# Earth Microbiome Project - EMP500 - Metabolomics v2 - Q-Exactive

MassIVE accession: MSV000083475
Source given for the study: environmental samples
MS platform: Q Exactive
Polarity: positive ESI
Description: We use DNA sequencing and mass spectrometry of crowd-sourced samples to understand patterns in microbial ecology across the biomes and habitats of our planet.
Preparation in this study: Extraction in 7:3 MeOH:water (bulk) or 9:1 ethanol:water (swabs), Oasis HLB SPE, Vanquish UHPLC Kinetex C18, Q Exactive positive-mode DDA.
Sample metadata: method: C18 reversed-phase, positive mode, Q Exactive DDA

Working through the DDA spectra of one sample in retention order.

MsmsSpectrum(title="F1", selectedIonMz=449.3257, rtSec=300, chargeState="1+", masses=[81.0699, 93.0700, 95.0854, 107.0854, 109.1012, 119.0856, 121.1013, 145.1012, 147.1166, 157.0859, 157.1012, 159.1165, 213.1634, 253.1944, 261.1453, 369.3153, 395.2951, 413.3043], heights=[29, 21, 35, 31, 25, 22, 27, 29, 20, 31, 20, 33, 36, 39, 23, 20, 45, 100], annotation=["C6H9+", "C7H9+", "C7H11+", "C8H11+", "C8H13+", "C9H11+", "", "C11H13+", "C11H15+", "C8H13O3+", "C12H13+", "C12H15+", "C16H21+", "", "", "C26H41O+ loss of CH4O4", "C27H39O2+ loss of 3 H2O", "C27H41O3+ loss of 2 H2O"])
Interpretation: Ion formula C27H45O5+; adduct and structure open. Class: Steroids and steroid derivatives. Estimated probability 0.99.

MsmsSpectrum(title="F2", selectedIonMz=395.2941, rtSec=301, chargeState="1+", masses=[81.0700, 93.0699, 95.0855, 105.0698, 107.0854, 109.1011, 119.0854, 121.1010, 133.1010, 145.1010, 147.1167, 157.1010, 159.1168, 253.1948, 271.2054, 321.2573, 377.3206, 395.2933], heights=[41, 21, 30, 23, 32, 28, 21, 26, 24, 29, 23, 22, 36, 33, 33, 42, 27, 100], annotation=["C6H9+", "C7H9+", "C7H11+", "C8H9+", "C8H11+", "C8H13+", "C9H11+", "", "", "C11H13+", "C11H15+", "C12H13+", "C12H15+", "C19H25+ loss of C8H14O2", "C19H27O+ loss of C8H12O", "C24H33+ loss of C3H6O2", "", "C27H39O2+ precursor"])
Interpretation: Ion formula C27H39O2+; adduct and structure open. Class: Steroids and steroid derivatives. May be an in-source fragment. Estimated probability 0.99. Possibly an in-source product of F1.

MsmsSpectrum(title="F3", selectedIonMz=383.3306, rtSec=302, chargeState="1+", masses=[81.0700, 95.0854, 107.0854, 109.1010, 121.1011, 127.1115, 133.1010, 135.1166, 147.1166, 149.1324, 159.1168, 161.1323, 175.1480, 189.1635, 201.1635, 215.1793, 365.3208, 383.3312], heights=[47, 61, 44, 68, 48, 73, 41, 60, 56, 44, 35, 87, 35, 32, 41, 41, 41, 100], annotation=["C6H9+", "C7H11+", "C8H11+", "C8H13+", "", "C8H15O+", "", "C10H15+", "C11H15+", "C11H17+", "C12H15+", "C12H17+", "C13H19+", "C14H21+ loss of C13H22O", "C15H21+ loss of C12H22O", "C16H23+ loss of C11H20O", "C27H41+ loss of H2O", "C27H43O+ precursor"])
Interpretation: Ion formula C27H43O+; adduct and structure open. Class: Steroids and steroid derivatives. Estimated probability 1.00.

MsmsSpectrum(title="F4", selectedIonMz=393.3151, rtSec=302, chargeState="1+", masses=[55.0547, 59.0496, 69.0701, 81.0699, 83.0856, 93.0698, 95.0854, 107.0855, 109.1010, 121.1010, 123.1167, 145.1011, 157.1011, 159.1169, 251.1791, 253.1950, 375.3035, 393.3149], heights=[25, 24, 21, 62, 58, 23, 32, 27, 30, 26, 41, 24, 25, 23, 29, 38, 26, 100], annotation=["C4H7+", "C3H7O+", "C5H9+", "C6H9+", "C6H11+", "C7H9+", "C7H11+", "C8H11+", "C8H13+", "", "C9H15+", "C11H13+", "C12H13+", "C12H15+", "C19H23+ loss of C9H18O", "C19H25+ loss of C9H16O", "C28H39+ loss of H2O", "C28H41O+ precursor"])
Interpretation: Best ion formula, uncertain: C28H41O+. Estimated probability 0.84.
Ranked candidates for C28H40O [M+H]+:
  C=C(C=CC(C)C1CCC2C3=CC=C4CCCCC4(C)C3CCC21C)C(C)C=O (0.10)
  CC#CC#CCCC(C)C1CCC2C3CC=C4CC(O)CCC4(C)C3CCC12C (0.05)
  CCC#CC#CCC(C)C1CCC2C3CC=C4CC(O)CCC4(C)C3CCC12C (0.04)
  not listed (0.81)

MsmsSpectrum(title="F5", selectedIonMz=363.3043, rtSec=303, chargeState="1+", masses=[69.0701, 81.0700, 93.0698, 95.0854, 107.0854, 109.1011, 121.1010, 145.1009, 147.1166, 157.1011, 159.1166, 185.1319, 197.1322, 199.1476, 211.1478, 251.1800, 253.1951, 363.3041], heights=[14, 20, 10, 22, 12, 23, 13, 13, 11, 18, 22, 15, 13, 15, 20, 11, 15, 100], annotation=["C5H9+", "C6H9+", "C7H9+", "C7H11+", "C8H11+", "C8H13+", "", "C11H13+", "C11H15+", "C12H13+", "C12H15+", "C14H17+ loss of C13H22", "C15H17+ loss of C12H22", "C15H19+ loss of C12H20", "C16H19+ loss of C11H20", "C19H23+ loss of C8H16", "C19H25+ loss of C8H14", "C27H39+ precursor"])
Interpretation: Precursor ion composition C27H39+; no structure assigned.

MsmsSpectrum(title="F6", selectedIonMz=277.1432, rtSec=303, chargeState="1+", masses=[81.0699, 93.0698, 95.0854, 107.0854, 121.1010, 135.1166, 137.0595, 165.0908, 189.0907, 189.1268, 203.1063, 213.1271, 215.1064, 217.1220, 231.1377, 241.1219, 259.1326, 277.1447], heights=[26, 36, 18, 23, 26, 22, 27, 35, 35, 16, 23, 16, 27, 28, 100, 37, 77, 21], annotation=["C6H9+ loss of C10H12O4", "C7H9+ loss of C9H12O4", "C7H11+ loss of C9H10O4", "C8H11+ loss of C8H10O4", "", "C10H15+ loss of C6H6O4", "C8H9O2+ loss of C8H12O2", "C10H13O2+ loss of C6H8O2", "C12H13O2+ loss of C4H8O2", "C13H17O+ loss of C3H4O3", "C13H15O2+ loss of C3H6O2", "C15H17O+ loss of CH2O2 + H2O", "C14H15O2+ loss of C2H6O2", "C14H17O2+ loss of C2H4O2", "C15H19O2+ loss of CH2O2", "C16H17O2+ loss of 2 H2O", "C16H19O3+ loss of H2O", "C16H21O4+ precursor"])
Interpretation: Ion formula C16H21O4+; adduct and structure open. Estimated probability 0.99.
Ranked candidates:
  CC1=C(C)C(=O)C(CCC2(C)CCC(=O)O2)=C(C)C1=O as [M+H]+ (0.11)
  CC(=CCC1=C(C)C(=O)C(C)=C(C)C1=O)CCC(=O)O as [M+H]+ (0.07)
  Tocopheronic acid, CC1=C(C)C(=O)C(CCC(C)(O)CCC(=O)O)=C(C)C1=O as [M+H-H2O]+ (0.06)
  not listed (0.76)

MsmsSpectrum(title="F7", selectedIonMz=316.2843, rtSec=303, chargeState="1+", masses=[55.0547, 60.0447, 67.0545, 69.0701, 81.0700, 83.0857, 94.0650, 95.0854, 96.0808, 109.1010, 130.0861, 236.2371, 250.2523, 252.2685, 262.2527, 280.2632, 298.2738, 316.2844], heights=[1, 1, 4, 2, 3, 1, 1, 3, 1, 1, 4, 6, 3, 4, 4, 24, 73, 100], annotation=["", "", "C5H7+", "", "", "", "", "", "", "", "C6H12NO2+ loss of C12H26O", "C16H30N+ loss of C2H8O3", "C17H32N+ loss of CH6O3", "C17H34N+ loss of CH2O2 + H2O", "C18H32N+ loss of 3 H2O", "C18H34NO+ loss of 2 H2O", "C18H36NO2+ loss of H2O", "C18H38NO3+ precursor"])
Interpretation: Ion C18H38NO3+, likely [M+H]+ of C18H37NO3; structure open. Estimated probability 0.99.
Ranked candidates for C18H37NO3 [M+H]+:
  Prosopine, CC(O)CCCCCCCCCCC1CCC(O)C(CO)N1 (0.11)
  CCCCCCCCCCCCC1NC(CO)C(O)CC1O (in silico) (0.05)
  2-(hydroxymethyl)-5-tridecylpyrrolidine-3,4-diol, CCCCCCCCCCCCCC1NC(CO)C(O)C1O (0.03)
  not listed (0.81)

MsmsSpectrum(title="F8", selectedIonMz=413.3047, rtSec=303, chargeState="1+", masses=[81.0700, 83.0855, 93.0699, 95.0854, 97.1011, 107.0854, 109.1011, 121.1010, 123.1167, 125.0960, 133.1010, 135.1165, 145.1009, 147.1168, 159.1167, 253.1951, 395.2928, 413.3032], heights=[47, 31, 22, 38, 39, 44, 33, 23, 44, 38, 30, 23, 26, 21, 28, 29, 45, 100], annotation=["C6H9+", "C6H11+", "C7H9+", "C7H11+", "C7H13+", "C8H11+", "C8H13+", "", "C9H15+", "C8H13O+", "", "C10H15+", "C11H13+", "C11H15+", "C12H15+", "C19H25+ loss of C8H16O3", "", "C27H41O3+ precursor"])
Interpretation: Ion formula C27H41O3+; adduct and structure open. Class: Steroids and steroid derivatives. Estimated probability 1.00.
